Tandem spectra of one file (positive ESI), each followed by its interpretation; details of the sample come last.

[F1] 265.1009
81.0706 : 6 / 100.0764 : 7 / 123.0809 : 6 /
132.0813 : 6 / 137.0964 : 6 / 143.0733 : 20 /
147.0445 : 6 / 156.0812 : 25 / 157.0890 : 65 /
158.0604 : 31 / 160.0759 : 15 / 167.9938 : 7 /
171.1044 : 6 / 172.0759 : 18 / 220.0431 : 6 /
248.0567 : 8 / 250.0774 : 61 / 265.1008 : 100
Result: Ion C13H17N2O2S+, likely [M+H]+ of C13H16N2O2S; structure open. Likely class: Naphthalenes. Confidence 0.97. Retention 20.0 min.
Fragment ions: 81.0706 = C6H9+; 100.0764 = C5H10NO+; 123.0809 = C8H11O+; 132.0813 = C9H10N+; 137.0964 = C9H13O+; 143.0733 = C10H9N+•; 147.0445 = C9H7O2+; 156.0812 = C11H10N+; 157.0890 = C11H11N+•; 158.0604 = C10H8NO+; 160.0759 = C10H10NO+; 172.0759 = C11H10NO+ (loss of C2H7NOS); 220.0431 = C11H10NO2S+ (loss of C2H7N); 250.0774 = C12H14N2O2S+•; 265.1008 = C13H17N2O2S+ (precursor)

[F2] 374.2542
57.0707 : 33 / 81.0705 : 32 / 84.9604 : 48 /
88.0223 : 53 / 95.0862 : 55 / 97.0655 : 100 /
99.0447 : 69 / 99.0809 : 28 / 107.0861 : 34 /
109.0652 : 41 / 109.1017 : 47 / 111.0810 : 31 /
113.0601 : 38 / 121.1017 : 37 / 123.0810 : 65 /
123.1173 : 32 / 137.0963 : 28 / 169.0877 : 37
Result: Ion formula C19H36NO6+; adduct and structure open. Confidence 0.93. Retention 19.7 min.
Fragment ions: 57.0707 = C4H9+; 81.0705 = C6H9+; 95.0862 = C7H11+; 97.0655 = C6H9O+; 99.0447 = C5H7O2+; 99.0809 = C6H11O+; 107.0861 = C8H11+; 109.0652 = C7H9O+; 109.1017 = C8H13+; 111.0810 = C7H11O+; 113.0601 = C6H9O2+; 121.1017 = C9H13+; 123.0810 = C8H11O+; 123.1173 = C9H15+; 137.0963 = C9H13O+; 169.0877 = C9H13O3+

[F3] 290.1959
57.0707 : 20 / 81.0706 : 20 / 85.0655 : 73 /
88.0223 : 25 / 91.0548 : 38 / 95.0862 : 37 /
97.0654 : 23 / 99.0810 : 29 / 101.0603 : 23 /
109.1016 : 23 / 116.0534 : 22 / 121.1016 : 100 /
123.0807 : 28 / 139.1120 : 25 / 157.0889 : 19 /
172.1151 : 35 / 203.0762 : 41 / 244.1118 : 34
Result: Ion C14H28NO5+, likely [M+NH4]+ of C14H24O5; structure open. Confidence 0.91. Retention 20.2 min.
Fragment ions: 57.0707 = C4H9+; 81.0706 = C6H9+; 85.0655 = C5H9O+; 91.0548 = C7H7+; 95.0862 = C7H11+; 97.0654 = C6H9O+; 99.0810 = C6H11O+; 101.0603 = C5H9O2+; 109.1016 = C8H13+; 121.1016 = C9H13+; 123.0807 = C8H11O+; 139.1120 = C9H15O+; 157.0889 = C11H11N+•

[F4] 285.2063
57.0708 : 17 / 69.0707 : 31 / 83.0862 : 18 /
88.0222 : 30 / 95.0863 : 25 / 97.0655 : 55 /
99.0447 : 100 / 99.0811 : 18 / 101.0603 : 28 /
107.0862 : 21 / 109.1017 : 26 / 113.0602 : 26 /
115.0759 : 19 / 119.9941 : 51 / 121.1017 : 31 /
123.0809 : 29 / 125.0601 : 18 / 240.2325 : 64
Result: Ion formula C16H29O4+; adduct and structure open. Confidence 1.00. Retention 19.7 min.
Fragment ions: 57.0708 = C4H9+; 69.0707 = C5H9+; 83.0862 = C6H11+; 95.0863 = C7H11+; 97.0655 = C6H9O+; 99.0447 = C5H7O2+; 99.0811 = C6H11O+; 101.0603 = C5H9O2+; 107.0862 = C8H11+; 109.1017 = C8H13+; 113.0602 = C6H9O2+; 115.0759 = C6H11O2+; 121.1017 = C9H13+; 123.0809 = C8H11O+; 125.0601 = C7H9O2+

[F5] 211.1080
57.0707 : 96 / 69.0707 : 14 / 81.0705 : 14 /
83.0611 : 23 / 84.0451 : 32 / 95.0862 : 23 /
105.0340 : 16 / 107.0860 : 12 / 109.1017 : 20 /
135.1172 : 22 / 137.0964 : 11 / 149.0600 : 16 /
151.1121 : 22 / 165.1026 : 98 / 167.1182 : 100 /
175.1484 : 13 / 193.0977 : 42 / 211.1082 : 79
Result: Ion formula C10H15N2O3+; adduct and structure open. Confidence 0.98. Retention 19.9 min.
Fragment ions: 57.0707 = C4H9+; 69.0707 = C5H9+; 81.0705 = C6H9+; 83.0611 = C4H7N2+; 84.0451 = C4H6NO+; 95.0862 = C7H11+; 105.0340 = C7H5O+; 107.0860 = C8H11+; 109.1017 = C8H13+; 137.0964 = C9H13O+ (loss of CH2N2O2); 149.0600 = C9H9O2+ (loss of CH6N2O); 165.1026 = C9H13N2O+ (loss of CH2O2); 167.1182 = C9H15N2O+ (loss of CO2); 193.0977 = C10H13N2O2+ (loss of H2O); 211.1082 = C10H15N2O3+ (precursor)

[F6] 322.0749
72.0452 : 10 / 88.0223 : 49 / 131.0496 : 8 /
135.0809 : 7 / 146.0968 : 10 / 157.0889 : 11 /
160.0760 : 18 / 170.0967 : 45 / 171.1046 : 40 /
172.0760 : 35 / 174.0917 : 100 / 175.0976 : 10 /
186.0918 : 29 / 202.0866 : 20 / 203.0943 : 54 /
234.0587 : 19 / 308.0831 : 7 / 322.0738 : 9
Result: Ion C15H16NO5S+, likely [M+H]+ of C15H15NO5S; structure open. Confidence 0.78. Retention 19.6 min.
Fragment ions: 72.0452 = C3H6NO+; 88.0223 = C3H6NS+; 131.0496 = C9H7O+; 135.0809 = C9H11O+; 146.0968 = C10H12N+; 157.0889 = C11H11N+•; 160.0760 = C10H10NO+; 172.0760 = C11H10NO+; 186.0918 = C12H12NO+; 202.0866 = C12H12NO2+; 203.0943 = C12H13NO2+•; 234.0587 = C12H12NO2S+ (loss of C3H4O3); 322.0738 = C15H16NO5S+ (precursor)

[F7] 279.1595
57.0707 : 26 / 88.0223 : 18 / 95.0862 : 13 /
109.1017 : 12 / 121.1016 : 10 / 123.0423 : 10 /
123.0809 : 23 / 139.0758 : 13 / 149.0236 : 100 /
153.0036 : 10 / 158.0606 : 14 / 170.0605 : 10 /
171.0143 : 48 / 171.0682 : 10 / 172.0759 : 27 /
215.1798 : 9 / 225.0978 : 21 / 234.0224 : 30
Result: Ion formula C16H23O4+; adduct and structure open. Likely class: Benzene and substituted derivatives. Confidence 0.99. Retention 20.0 min.
Fragment ions: 57.0707 = C4H9+; 95.0862 = C7H11+; 109.1017 = C8H13+; 121.1016 = C9H13+; 123.0809 = C8H11O+; 139.0758 = C8H11O2+; 149.0236 = C8H5O3+
Candidates for C16H22O4 [M+H]+, with the chance of each: Dibutyl phthalate, CCCCOC(=O)c1ccccc1C(=O)OCCCC 0.09; Diisobutyl phthalate, CC(C)COC(=O)c1ccccc1C(=O)OCC(C)C 0.04; Butyl isobutyl phthalate, CCCCOC(=O)c1ccccc1C(=O)OCC(C)C 0.03; none of these 0.84

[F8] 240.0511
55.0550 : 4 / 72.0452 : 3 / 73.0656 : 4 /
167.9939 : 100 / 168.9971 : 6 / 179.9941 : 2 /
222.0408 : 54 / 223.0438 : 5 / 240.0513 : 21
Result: Ion C11H14NOS2+, likely [M+H]+ of C11H13NOS2; structure open. Likely class: Benzothiazoles. Confidence 0.99. Retention 20.9 min.
Fragment ions: 167.9939 = C7H6NS2+ (loss of C4H8O); 222.0408 = C11H12NS2+ (loss of H2O); 240.0513 = C11H14NOS2+ (precursor)
Candidates for C11H13NOS2 [M+H]+, with the chance of each: 3-(1,3-benzothiazol-2-ylsulfanyl)butan-2-ol, CC(O)C(C)Sc1nc2ccccc2s1 0.23; 1-(1,3-benzothiazol-2-ylsulfanyl)butan-2-ol, CCC(O)CSc1nc2ccccc2s1 0.16; 4-(1,3-benzothiazol-2-ylsulfanyl)butan-2-ol, CC(O)CCSc1nc2ccccc2s1 0.05; none of these 0.56

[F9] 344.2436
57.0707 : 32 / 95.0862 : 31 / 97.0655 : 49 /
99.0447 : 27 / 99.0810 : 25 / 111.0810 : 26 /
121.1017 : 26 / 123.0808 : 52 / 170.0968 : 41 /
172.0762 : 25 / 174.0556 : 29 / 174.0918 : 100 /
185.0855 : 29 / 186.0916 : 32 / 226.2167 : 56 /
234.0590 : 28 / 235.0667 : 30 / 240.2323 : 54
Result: Ion formula C18H34NO5+; adduct and structure open. Confidence 0.99. Retention 19.8 min.
Fragment ions: 57.0707 = C4H9+; 95.0862 = C7H11+; 97.0655 = C6H9O+; 99.0447 = C5H7O2+; 99.0810 = C6H11O+; 111.0810 = C7H11O+; 121.1017 = C9H13+; 123.0808 = C8H11O+; 172.0762 = C11H10NO+; 186.0916 = C12H12NO+

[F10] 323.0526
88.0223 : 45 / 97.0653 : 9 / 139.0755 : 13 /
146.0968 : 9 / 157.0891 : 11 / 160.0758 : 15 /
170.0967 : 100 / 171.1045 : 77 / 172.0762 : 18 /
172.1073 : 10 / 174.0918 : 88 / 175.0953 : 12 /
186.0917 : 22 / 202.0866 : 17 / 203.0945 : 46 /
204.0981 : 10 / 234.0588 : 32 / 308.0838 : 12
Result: Ion C14H15N2O3S2+; neutral C14H14N2O3S2, RDBE 9; structure open. Retention 19.7 min.
Fragment ions: 88.0223 = C3H6NS+; 97.0653 = C6H9O+; 139.0755 = C8H11O2+; 146.0968 = C10H12N+; 157.0891 = C11H11N+•; 160.0758 = C10H10NO+; 172.0762 = C11H10NO+; 186.0917 = C12H12NO+; 202.0866 = C12H12NO2+; 203.0945 = C12H13NO2+•; 234.0588 = C12H12NO2S+ (loss of C2H3NOS)

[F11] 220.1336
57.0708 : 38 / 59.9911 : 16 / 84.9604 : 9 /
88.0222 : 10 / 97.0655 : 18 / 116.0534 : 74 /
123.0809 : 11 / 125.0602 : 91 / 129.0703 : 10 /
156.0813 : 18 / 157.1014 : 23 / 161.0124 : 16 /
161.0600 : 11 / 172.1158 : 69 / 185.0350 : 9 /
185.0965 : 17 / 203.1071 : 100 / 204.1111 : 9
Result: Ion formula C13H18NO2+; adduct and structure open. Confidence 0.97. Retention 19.7 min.
Fragment ions: 57.0708 = C4H9+; 97.0655 = C6H9O+; 123.0809 = C8H11O+ (loss of C5H7NO); 125.0602 = C7H9O2+ (loss of C6H9N); 129.0703 = C10H9+ (loss of C3H9NO2); 156.0813 = C11H10N+ (loss of C2H8O2); 157.1014 = C12H13+ (loss of CH5NO2); 161.0600 = C10H9O2+ (loss of C3H9N); 185.0965 = C13H13O+ (loss of H2O + NH3); 203.1071 = C13H15O2+ (loss of NH3)

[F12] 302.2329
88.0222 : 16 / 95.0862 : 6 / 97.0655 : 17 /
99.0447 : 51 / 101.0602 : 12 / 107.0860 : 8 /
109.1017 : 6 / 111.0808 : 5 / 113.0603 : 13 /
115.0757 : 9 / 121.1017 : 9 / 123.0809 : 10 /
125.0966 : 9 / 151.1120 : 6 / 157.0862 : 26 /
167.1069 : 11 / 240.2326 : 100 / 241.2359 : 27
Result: Ion formula C16H32NO4+; adduct and structure open. Confidence 0.99. Retention 19.9 min.
Fragment ions: 95.0862 = C7H11+; 97.0655 = C6H9O+; 99.0447 = C5H7O2+; 101.0602 = C5H9O2+; 107.0860 = C8H11+; 109.1017 = C8H13+; 111.0808 = C7H11O+; 113.0603 = C6H9O2+; 115.0757 = C6H11O2+; 121.1017 = C9H13+; 123.0809 = C8H11O+; 125.0966 = C8H13O+; 151.1120 = C10H15O+; 157.0862 = C8H13O3+; 240.2326 = C15H30NO+ (loss of CH2O3)

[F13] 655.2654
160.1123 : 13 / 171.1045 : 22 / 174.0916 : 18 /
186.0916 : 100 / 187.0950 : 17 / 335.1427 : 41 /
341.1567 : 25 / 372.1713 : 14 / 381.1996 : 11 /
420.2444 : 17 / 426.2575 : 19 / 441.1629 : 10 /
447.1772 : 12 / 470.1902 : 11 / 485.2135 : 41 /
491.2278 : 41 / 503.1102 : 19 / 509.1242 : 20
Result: Formula only (level 4): C35H37F3N2O7, [M+H]+. Retention 20.9 min.
Fragment ions: 160.1123 = C11H14N+; 186.0916 = C12H12NO+; 503.1102 = C24H18F3N2O7+; 509.1242 = C28H20F3O6+

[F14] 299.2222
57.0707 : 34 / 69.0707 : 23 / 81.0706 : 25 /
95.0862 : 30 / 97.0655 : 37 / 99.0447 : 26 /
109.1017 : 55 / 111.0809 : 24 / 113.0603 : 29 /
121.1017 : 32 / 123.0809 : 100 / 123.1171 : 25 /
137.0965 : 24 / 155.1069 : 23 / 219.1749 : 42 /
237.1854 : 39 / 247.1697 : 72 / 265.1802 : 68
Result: Ion C17H31O4+, likely [M+H]+ of C17H30O4; structure open. Confidence 0.79. Retention 19.8 min.
Fragment ions: 57.0707 = C4H9+; 69.0707 = C5H9+; 81.0706 = C6H9+; 95.0862 = C7H11+; 97.0655 = C6H9O+; 99.0447 = C5H7O2+; 109.1017 = C8H13+; 111.0809 = C7H11O+; 113.0603 = C6H9O2+; 121.1017 = C9H13+; 123.0809 = C8H11O+; 123.1171 = C9H15+; 137.0965 = C9H13O+; 155.1069 = C9H15O2+; 219.1749 = C15H23O+ (loss of C2H8O3); 237.1854 = C15H25O2+ (loss of C2H6O2); 247.1697 = C16H23O2+ (loss of CH8O2); 265.1802 = C16H25O3+ (loss of CH6O)

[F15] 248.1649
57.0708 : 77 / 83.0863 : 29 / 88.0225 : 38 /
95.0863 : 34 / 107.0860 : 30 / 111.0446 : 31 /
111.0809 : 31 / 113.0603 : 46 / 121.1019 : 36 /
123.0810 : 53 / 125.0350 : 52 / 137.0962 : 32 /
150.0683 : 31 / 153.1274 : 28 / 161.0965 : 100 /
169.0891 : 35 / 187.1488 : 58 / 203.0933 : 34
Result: Ion formula C15H22NO2+; adduct and structure open. Confidence 0.98. Retention 19.7 min.
Fragment ions: 57.0708 = C4H9+; 83.0863 = C6H11+; 95.0863 = C7H11+; 107.0860 = C8H11+; 111.0446 = C6H7O2+; 111.0809 = C7H11O+; 113.0603 = C6H9O2+; 121.1019 = C9H13+; 123.0810 = C8H11O+; 137.0962 = C9H13O+; 150.0683 = C9H10O2+•; 153.1274 = C10H17O+ (loss of C5H5NO); 161.0965 = C11H13O+ (loss of C4H9NO); 169.0891 = C12H11N+•; 187.1488 = C14H19+ (loss of CH3NO2)

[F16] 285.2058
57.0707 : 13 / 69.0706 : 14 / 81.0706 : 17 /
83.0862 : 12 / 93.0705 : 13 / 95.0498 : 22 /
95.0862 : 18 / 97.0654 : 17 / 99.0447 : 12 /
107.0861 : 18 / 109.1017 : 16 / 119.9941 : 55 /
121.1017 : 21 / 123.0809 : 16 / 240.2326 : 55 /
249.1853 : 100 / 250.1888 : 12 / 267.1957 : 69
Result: Ion formula C16H29O4+; adduct and structure open. Confidence 1.00. Retention 20.7 min.
Fragment ions: 57.0707 = C4H9+; 69.0706 = C5H9+; 81.0706 = C6H9+; 83.0862 = C6H11+; 93.0705 = C7H9+; 95.0498 = C6H7O+; 95.0862 = C7H11+; 97.0654 = C6H9O+; 99.0447 = C5H7O2+; 107.0861 = C8H11+; 109.1017 = C8H13+; 121.1017 = C9H13+; 123.0809 = C8H11O+; 249.1853 = C16H25O2+ (loss of 2 H2O)

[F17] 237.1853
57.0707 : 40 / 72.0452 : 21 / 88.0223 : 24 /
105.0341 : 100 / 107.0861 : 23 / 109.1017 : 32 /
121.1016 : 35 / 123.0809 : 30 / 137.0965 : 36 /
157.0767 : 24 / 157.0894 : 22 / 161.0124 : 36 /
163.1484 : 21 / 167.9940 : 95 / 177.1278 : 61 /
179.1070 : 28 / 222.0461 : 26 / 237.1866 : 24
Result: Ion formula C15H25O2+; adduct and structure open. Confidence 0.99. Retention 19.7 min.
Fragment ions: 57.0707 = C4H9+; 105.0341 = C7H5O+; 107.0861 = C8H11+; 109.1017 = C8H13+; 121.1016 = C9H13+; 123.0809 = C8H11O+; 137.0965 = C9H13O+; 163.1484 = C12H19+ (loss of C3H6O2); 177.1278 = C12H17O+ (loss of C3H8O); 179.1070 = C11H15O2+ (loss of C4H10); 237.1866 = C15H25O2+ (precursor)

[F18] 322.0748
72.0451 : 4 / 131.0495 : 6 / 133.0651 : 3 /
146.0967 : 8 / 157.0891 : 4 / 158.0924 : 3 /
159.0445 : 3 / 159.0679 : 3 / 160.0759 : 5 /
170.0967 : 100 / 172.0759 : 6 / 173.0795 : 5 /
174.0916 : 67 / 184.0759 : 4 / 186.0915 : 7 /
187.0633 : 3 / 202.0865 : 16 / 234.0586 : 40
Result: Ion C15H16NO5S+, likely [M+H]+ of C15H15NO5S; structure open. Confidence 0.76. Retention 20.8 min.
Fragment ions: 72.0451 = C3H6NO+; 131.0495 = C9H7O+; 146.0967 = C10H12N+; 160.0759 = C10H10NO+; 172.0759 = C11H10NO+; 186.0915 = C12H12NO+; 202.0865 = C12H12NO2+; 234.0586 = C12H12NO2S+ (loss of C3H4O3)

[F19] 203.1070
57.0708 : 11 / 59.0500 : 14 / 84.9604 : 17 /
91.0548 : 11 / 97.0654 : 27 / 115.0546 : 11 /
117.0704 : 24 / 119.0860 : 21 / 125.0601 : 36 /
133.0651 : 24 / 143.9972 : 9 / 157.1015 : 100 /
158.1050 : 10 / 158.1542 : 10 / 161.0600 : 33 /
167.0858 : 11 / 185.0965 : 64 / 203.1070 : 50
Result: Ion formula C13H15O2+; adduct and structure open. Confidence 0.99. Retention 19.6 min.
Fragment ions: 57.0708 = C4H9+; 59.0500 = C3H7O+; 91.0548 = C7H7+; 97.0654 = C6H9O+; 115.0546 = C9H7+ (loss of C4H8O2); 117.0704 = C9H9+ (loss of C4H6O2); 119.0860 = C9H11+ (loss of C4H4O2); 125.0601 = C7H9O2+ (loss of C6H6); 133.0651 = C9H9O+ (loss of C4H6O); 157.1015 = C12H13+ (loss of CH2O2); 161.0600 = C10H9O2+ (loss of C3H6); 167.0858 = C13H11+ (loss of 2 H2O); 185.0965 = C13H13O+ (loss of H2O); 203.1070 = C13H15O2+ (precursor)

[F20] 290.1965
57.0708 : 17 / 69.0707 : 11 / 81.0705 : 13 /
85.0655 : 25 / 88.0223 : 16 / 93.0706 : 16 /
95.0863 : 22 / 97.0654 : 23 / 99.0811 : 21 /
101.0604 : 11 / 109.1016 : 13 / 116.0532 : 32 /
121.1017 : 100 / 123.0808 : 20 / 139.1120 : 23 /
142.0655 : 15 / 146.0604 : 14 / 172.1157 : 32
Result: Ion C14H28NO5+, likely [M+NH4]+ of C14H24O5; structure open. Confidence 0.91. Retention 19.7 min.
Fragment ions: 57.0708 = C4H9+; 69.0707 = C5H9+; 81.0705 = C6H9+; 85.0655 = C5H9O+; 93.0706 = C7H9+; 95.0863 = C7H11+; 97.0654 = C6H9O+; 99.0811 = C6H11O+; 101.0604 = C5H9O2+; 109.1016 = C8H13+; 121.1017 = C9H13+; 123.0808 = C8H11O+; 139.1120 = C9H15O+

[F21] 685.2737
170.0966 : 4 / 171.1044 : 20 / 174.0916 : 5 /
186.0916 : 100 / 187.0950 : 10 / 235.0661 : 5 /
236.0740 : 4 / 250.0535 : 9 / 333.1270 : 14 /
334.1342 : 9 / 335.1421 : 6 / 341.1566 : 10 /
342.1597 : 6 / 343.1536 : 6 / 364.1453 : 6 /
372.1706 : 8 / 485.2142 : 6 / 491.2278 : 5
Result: Level 4: C36H39F3N2O8 | [M+H]+. Retention 20.9 min.
Fragment ions: 186.0916 = C12H12NO+; 236.0740 = C9H12F2NO4+

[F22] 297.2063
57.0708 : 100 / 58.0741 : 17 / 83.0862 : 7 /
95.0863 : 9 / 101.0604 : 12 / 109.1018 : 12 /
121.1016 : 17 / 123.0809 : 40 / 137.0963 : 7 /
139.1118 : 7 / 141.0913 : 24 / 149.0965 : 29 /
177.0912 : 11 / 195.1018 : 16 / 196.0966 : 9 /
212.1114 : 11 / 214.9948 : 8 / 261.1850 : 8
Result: Ion formula probably C17H29O4+. Confidence 0.67. Retention 19.9 min.
Fragment ions: 57.0708 = C4H9+; 83.0862 = C6H11+; 95.0863 = C7H11+; 101.0604 = C5H9O2+; 109.1018 = C8H13+; 121.1016 = C9H13+; 123.0809 = C8H11O+; 137.0963 = C9H13O+; 139.1118 = C9H15O+; 141.0913 = C8H13O2+; 149.0965 = C10H13O+; 195.1018 = C11H15O3+
Candidates for C17H28O4 [M+H]+, with the chance of each: 10-Deoxymethynolide, CCC1OC(=O)C(C)C(O)C(C)CC(C)C(=O)C=CC1C 0.08; 5,6-Dihydrocineromycin B, CC1=CCCC(C)C(C)OC(=O)C=CC(C)(O)CCC1O 0.03; none of these 0.89

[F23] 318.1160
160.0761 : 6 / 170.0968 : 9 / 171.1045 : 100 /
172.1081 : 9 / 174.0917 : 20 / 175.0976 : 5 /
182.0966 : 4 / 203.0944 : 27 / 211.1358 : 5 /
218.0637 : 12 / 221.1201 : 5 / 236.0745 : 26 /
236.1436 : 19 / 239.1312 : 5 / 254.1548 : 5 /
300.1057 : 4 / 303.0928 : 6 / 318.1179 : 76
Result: Formula only (level 4): C17H19NO3S, [M+H]+. Retention 20.2 min.
Fragment ions: 160.0761 = C10H10NO+; 203.0944 = C12H13NO2+•; 218.0637 = C12H12NOS+; 236.0745 = C12H14NO2S+ (loss of C5H6O); 236.1436 = C17H18N+ (loss of H2O3S); 254.1548 = C17H20NO+ (loss of O2S); 318.1179 = C17H20NO3S+ (precursor)

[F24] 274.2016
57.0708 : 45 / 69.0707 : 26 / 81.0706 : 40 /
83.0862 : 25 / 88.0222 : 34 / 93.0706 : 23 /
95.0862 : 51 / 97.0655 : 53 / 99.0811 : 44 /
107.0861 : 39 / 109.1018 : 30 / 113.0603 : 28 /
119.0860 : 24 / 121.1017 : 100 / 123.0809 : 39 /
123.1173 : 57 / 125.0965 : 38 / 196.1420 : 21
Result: Ion formula C14H28NO4+; adduct and structure open. Confidence 0.99. Retention 19.9 min.
Fragment ions: 57.0708 = C4H9+; 69.0707 = C5H9+; 81.0706 = C6H9+; 83.0862 = C6H11+; 93.0706 = C7H9+; 95.0862 = C7H11+; 97.0655 = C6H9O+; 99.0811 = C6H11O+; 107.0861 = C8H11+; 109.1018 = C8H13+; 113.0603 = C6H9O2+; 119.0860 = C9H11+; 121.1017 = C9H13+; 123.0809 = C8H11O+; 123.1173 = C9H15+; 125.0965 = C8H13O+

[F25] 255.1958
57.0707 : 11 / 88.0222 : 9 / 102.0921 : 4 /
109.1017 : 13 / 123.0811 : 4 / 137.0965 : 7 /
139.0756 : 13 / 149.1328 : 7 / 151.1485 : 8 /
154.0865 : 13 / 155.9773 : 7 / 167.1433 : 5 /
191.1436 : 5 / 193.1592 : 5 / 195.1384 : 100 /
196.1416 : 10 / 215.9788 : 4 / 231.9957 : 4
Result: Ion C15H27O3+, likely [M+H]+ of C15H26O3; structure open. Confidence 0.91. Retention 19.6 min.
Fragment ions: 57.0707 = C4H9+; 109.1017 = C8H13+; 137.0965 = C9H13O+; 139.0756 = C8H11O2+; 149.1328 = C11H17+; 151.1485 = C11H19+; 167.1433 = C11H19O+ (loss of C4H8O2); 191.1436 = C13H19O+ (loss of C2H8O2); 193.1592 = C13H21O+ (loss of C2H6O2); 195.1384 = C12H19O2+ (loss of C3H8O)

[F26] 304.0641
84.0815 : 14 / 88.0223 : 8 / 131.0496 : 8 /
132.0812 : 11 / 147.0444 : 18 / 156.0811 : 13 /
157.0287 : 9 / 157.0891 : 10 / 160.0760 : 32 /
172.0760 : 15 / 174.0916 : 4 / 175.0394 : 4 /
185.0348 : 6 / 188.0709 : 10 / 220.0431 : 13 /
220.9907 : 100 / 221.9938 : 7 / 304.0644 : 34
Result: Ion formula probably C15H14NO4S+. This ion alone may not settle the call. Confidence 0.75. Retention 20.8 min.
Fragment ions: 88.0223 = C3H6NS+; 131.0496 = C9H7O+; 132.0812 = C9H10N+; 147.0444 = C9H7O2+; 156.0811 = C11H10N+; 160.0760 = C10H10NO+; 172.0760 = C11H10NO+; 175.0394 = C10H7O3+; 188.0709 = C11H10NO2+; 220.0431 = C11H10NO2S+ (loss of C4H4O2); 304.0644 = C15H14NO4S+ (precursor)

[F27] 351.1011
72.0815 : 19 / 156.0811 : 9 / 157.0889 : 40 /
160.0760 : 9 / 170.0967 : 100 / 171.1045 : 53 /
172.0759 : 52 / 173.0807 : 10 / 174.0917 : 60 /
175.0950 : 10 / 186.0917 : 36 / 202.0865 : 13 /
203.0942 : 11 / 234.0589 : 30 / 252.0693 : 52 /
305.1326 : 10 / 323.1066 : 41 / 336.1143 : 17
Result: Ion C16H19N2O5S+, likely [M+H]+ of C16H18N2O5S; structure open. Likely class: Naphthalenes. Confidence 0.96. Retention 20.4 min.
Fragment ions: 72.0815 = C4H10N+; 156.0811 = C11H10N+; 157.0889 = C11H11N+•; 160.0760 = C10H10NO+; 172.0759 = C11H10NO+; 186.0917 = C12H12NO+; 202.0865 = C12H12NO2+; 203.0942 = C12H13NO2+•; 234.0589 = C12H12NO2S+; 252.0693 = C12H14NO3S+ (loss of C4H5NO2); 323.1066 = C15H19N2O4S+ (loss of CO)

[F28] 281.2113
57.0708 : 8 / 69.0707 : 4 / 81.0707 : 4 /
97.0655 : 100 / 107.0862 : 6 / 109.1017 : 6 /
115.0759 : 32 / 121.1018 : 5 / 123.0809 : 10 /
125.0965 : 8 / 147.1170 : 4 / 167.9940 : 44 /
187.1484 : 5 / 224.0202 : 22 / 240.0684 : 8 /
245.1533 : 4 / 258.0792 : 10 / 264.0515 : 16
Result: Ion formula C17H29O3+; adduct and structure open. Confidence 0.96. Retention 19.7 min.
Fragment ions: 57.0708 = C4H9+; 69.0707 = C5H9+; 81.0707 = C6H9+; 97.0655 = C6H9O+; 107.0862 = C8H11+; 109.1017 = C8H13+; 115.0759 = C6H11O2+; 121.1018 = C9H13+; 123.0809 = C8H11O+; 125.0965 = C8H13O+; 147.1170 = C11H15+; 187.1484 = C14H19+ (loss of C3H10O3)

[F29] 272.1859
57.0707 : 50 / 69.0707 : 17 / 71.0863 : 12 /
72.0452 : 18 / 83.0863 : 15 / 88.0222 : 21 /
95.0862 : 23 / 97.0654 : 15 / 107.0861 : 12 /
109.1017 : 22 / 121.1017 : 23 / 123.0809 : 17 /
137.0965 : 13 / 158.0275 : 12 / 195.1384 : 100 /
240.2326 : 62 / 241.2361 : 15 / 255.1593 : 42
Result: Ion C14H26NO4+, likely [M+NH4]+ of C14H22O4; structure open. Confidence 0.95. Retention 20.0 min.
Fragment ions: 57.0707 = C4H9+; 69.0707 = C5H9+; 71.0863 = C5H11+; 83.0863 = C6H11+; 95.0862 = C7H11+; 97.0654 = C6H9O+; 107.0861 = C8H11+; 109.1017 = C8H13+; 121.1017 = C9H13+; 123.0809 = C8H11O+; 137.0965 = C9H13O+; 195.1384 = C12H19O2+ (loss of C2H7NO2); 255.1593 = C14H23O4+ (loss of NH3)

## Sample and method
Source given for the study: environmental samples
Material: fracking fluid
Method: amino acid targeted analysis
Title: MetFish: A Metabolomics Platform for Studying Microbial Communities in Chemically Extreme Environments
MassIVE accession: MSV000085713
